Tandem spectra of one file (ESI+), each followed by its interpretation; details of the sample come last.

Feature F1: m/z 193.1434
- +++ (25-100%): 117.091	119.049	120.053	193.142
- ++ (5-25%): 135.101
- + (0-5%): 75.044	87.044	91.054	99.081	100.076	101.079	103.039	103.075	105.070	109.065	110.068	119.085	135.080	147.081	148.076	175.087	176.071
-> Unknown. Observed at 3.3 min.

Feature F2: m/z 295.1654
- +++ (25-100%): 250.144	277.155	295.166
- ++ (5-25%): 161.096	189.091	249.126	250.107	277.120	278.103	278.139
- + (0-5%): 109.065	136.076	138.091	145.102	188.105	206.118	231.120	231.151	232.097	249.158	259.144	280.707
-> Ion formula C15H23N2O4+; adduct and structure open. Estimated probability 0.99. Observed at 3.3 min.
Peak formulas, by exact mass: m/z 295.166 C15H23N2O4+ precursor | m/z 278.139 C15H20NO4+ loss of NH3 | m/z 277.155 C15H21N2O3+ loss of H2O | m/z 250.144 C14H20NO3+ loss of CH3NO | m/z 250.107 C13H16NO4+ loss of C2H7N | m/z 232.097 C13H14NO3+ loss of C2H9NO | m/z 206.118 C12H16NO2+ loss of C3H7NO2 | m/z 189.091 C12H13O2+ | m/z 161.096 C11H13O+ | m/z 138.091 C8H12NO+ | m/z 136.076 C8H10NO+ | m/z 109.065 C7H9O+

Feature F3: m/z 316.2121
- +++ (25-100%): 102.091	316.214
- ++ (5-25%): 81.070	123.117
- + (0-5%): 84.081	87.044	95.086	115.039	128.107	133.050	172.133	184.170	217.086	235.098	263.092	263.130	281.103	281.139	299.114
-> C16H30NO5+; most likely C16H29NO5 as [M+H]+. No structure assigned. Estimated probability 0.90. Observed at 3.3 min.
Ranked candidates for C16H29NO5 [M+H]+: COC(=O)CCC(=O)OCCN1C(C)(C)CC(O)CC1(C)C: 0.11 | CC1(C)CC(OC(=O)CCCC(=O)O)CC(C)(C)N1CCO (in silico): 0.03 | COC(=O)CCC(=O)OC1CC(C)(C)N(CCO)C(C)(C)C1 (in silico): 0.03 | none of these: 0.83
Peak formulas, by exact mass: m/z 316.214 C16H30NO5+ precursor | m/z 128.107 C7H14NO+ | m/z 123.117 C9H15+ | m/z 115.039 C5H7O3+ | m/z 102.091 C5H12NO+ | m/z 81.070 C6H9+

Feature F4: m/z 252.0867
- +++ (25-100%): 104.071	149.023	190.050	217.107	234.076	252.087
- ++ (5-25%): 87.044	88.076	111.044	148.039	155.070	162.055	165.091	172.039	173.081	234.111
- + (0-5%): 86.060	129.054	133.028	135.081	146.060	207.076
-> C12H14NO5+; most likely C12H13NO5 as [M+H]+. No structure assigned. Estimated probability 0.83. Observed at 3.3 min.
Peak formulas, by exact mass: m/z 252.087 C12H14NO5+ precursor | m/z 234.076 C12H12NO4+ loss of H2O | m/z 190.050 C10H8NO3+ loss of C2H6O2 | m/z 172.039 C10H6NO2+ loss of C2H8O3 | m/z 165.091 C10H13O2+ loss of C2HNO3 | m/z 162.055 C9H8NO2+ loss of C3H6O3 | m/z 155.070 C8H11O3+ loss of C4H3NO2 | m/z 149.023 C8H5O3+ | m/z 148.039 C8H6NO2+ | m/z 146.060 C9H8NO+ | m/z 135.081 C9H11O+ | m/z 133.028 C8H5O2+ | m/z 111.044 C6H7O2+ | m/z 104.071 C4H10NO2+ | m/z 88.076 C4H10NO+ | m/z 87.044 C4H7O2+

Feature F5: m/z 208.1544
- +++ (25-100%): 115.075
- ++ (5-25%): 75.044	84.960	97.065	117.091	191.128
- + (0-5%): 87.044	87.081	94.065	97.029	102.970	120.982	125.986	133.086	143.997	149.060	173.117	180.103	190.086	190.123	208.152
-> C9H22NO4+; most likely C9H18O4 as [M+NH4]+. No structure assigned. Estimated probability 0.97. Observed at 3.3 min.
Peak formulas, by exact mass: m/z 191.128 C9H19O4+ loss of NH3 | m/z 117.091 C6H13O2+ loss of C3H9NO2 | m/z 115.075 C6H11O2+ loss of C3H11NO2 | m/z 97.065 C6H9O+ | m/z 75.044 C3H7O2+

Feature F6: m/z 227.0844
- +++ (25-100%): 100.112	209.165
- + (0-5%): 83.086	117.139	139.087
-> Unknown. Observed at 3.0 min.

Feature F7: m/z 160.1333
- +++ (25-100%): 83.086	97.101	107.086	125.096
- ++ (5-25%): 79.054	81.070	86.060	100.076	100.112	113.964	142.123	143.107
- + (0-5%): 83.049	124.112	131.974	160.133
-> Ion formula C8H18NO2+; adduct and structure open. Estimated probability 1.00. Observed at 3.3 min.
Peak formulas, by exact mass: m/z 160.133 C8H18NO2+ precursor | m/z 143.107 C8H15O2+ loss of NH3 | m/z 142.123 C8H16NO+ loss of H2O | m/z 125.096 C8H13O+ loss of H2O + NH3 | m/z 107.086 C8H11+ loss of 2 H2O + NH3 | m/z 100.112 C6H14N+ loss of C2H4O2 | m/z 100.076 C5H10NO+ loss of C3H8O | m/z 97.101 C7H13+ loss of CH5NO2 | m/z 86.060 C4H8NO+ loss of C4H10O | m/z 83.086 C6H11+ loss of C2H7NO2 | m/z 81.070 C6H9+ loss of C2H9NO2 | m/z 79.054 C6H7+ loss of C2H11NO2

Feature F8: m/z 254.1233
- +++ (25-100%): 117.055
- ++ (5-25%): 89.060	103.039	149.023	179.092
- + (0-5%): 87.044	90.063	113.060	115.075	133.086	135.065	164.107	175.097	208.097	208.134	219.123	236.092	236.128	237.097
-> C9H20NO7+; most likely C9H16O7 as [M+NH4]+. No structure assigned. Estimated probability 0.97. Observed at 3.1 min.
Peak formulas, by exact mass: m/z 179.092 C7H15O5+ loss of C2H5NO2 | m/z 133.086 C6H13O3+ | m/z 117.055 C5H9O3+ | m/z 103.039 C4H7O3+ | m/z 89.060 C4H9O2+ | m/z 87.044 C4H7O2+

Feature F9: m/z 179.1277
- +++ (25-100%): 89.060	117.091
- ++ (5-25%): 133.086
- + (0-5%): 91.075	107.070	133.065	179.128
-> Ion formula C8H19O4+; adduct and structure open. Likely class: Organooxygen compounds. Estimated probability 1.00. Observed at 3.1 min.
Peak formulas, by exact mass: m/z 179.128 C8H19O4+ precursor | m/z 133.086 C6H13O3+ loss of C2H6O | m/z 117.091 C6H13O2+ loss of C2H6O2 | m/z 89.060 C4H9O2+ loss of C4H10O2

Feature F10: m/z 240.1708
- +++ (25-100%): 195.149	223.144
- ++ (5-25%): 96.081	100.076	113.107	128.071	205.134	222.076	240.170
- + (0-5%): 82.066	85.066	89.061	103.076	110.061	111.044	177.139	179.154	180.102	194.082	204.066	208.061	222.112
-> Ion formula C12H22N3O2+; adduct and structure open. Estimated probability 1.00. Observed at 3.3 min.
Ranked candidates for C12H21N3O2 [M+H]+: N#CCCCCCNC(=O)CCCCC(N)=O (in silico): 0.15 | none of these: 0.85
Peak formulas, by exact mass: m/z 240.170 C12H22N3O2+ precursor | m/z 223.144 C12H19N2O2+ loss of NH3 | m/z 205.134 C12H17N2O+ loss of H2O + NH3 | m/z 195.149 C11H19N2O+ loss of CH3NO | m/z 128.071 C6H10NO2+ | m/z 113.107 C6H13N2+ | m/z 100.076 C5H10NO+ | m/z 96.081 C6H10N+

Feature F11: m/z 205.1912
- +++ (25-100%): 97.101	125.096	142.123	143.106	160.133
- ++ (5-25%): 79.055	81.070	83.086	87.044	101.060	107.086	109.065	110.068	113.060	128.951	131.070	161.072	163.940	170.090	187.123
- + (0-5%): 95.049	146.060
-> Ion formula C10H25N2O2+; adduct and structure open. Estimated probability 0.91. Observed at 3.3 min.
Peak formulas, by exact mass: m/z 160.133 C8H18NO2+ loss of C2H7N | m/z 142.123 C8H16NO+ loss of C2H9NO | m/z 109.065 C7H9O+ loss of C3H16N2O | m/z 107.086 C8H11+ loss of C2H14N2O2 | m/z 101.060 C5H9O2+ | m/z 97.101 C7H13+ | m/z 95.049 C6H7O+ | m/z 87.044 C4H7O2+ | m/z 83.086 C6H11+ | m/z 81.070 C6H9+ | m/z 79.055 C6H7+

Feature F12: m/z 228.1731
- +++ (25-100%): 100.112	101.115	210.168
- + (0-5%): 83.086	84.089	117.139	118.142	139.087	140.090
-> No confident match or formula. Observed at 3.1 min.

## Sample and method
Source given for the study: environmental samples
Mass spectrometer: Q Exactive
Sample: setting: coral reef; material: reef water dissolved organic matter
Data set: Moorea2021 Diel PearlJam Recharge
MassIVE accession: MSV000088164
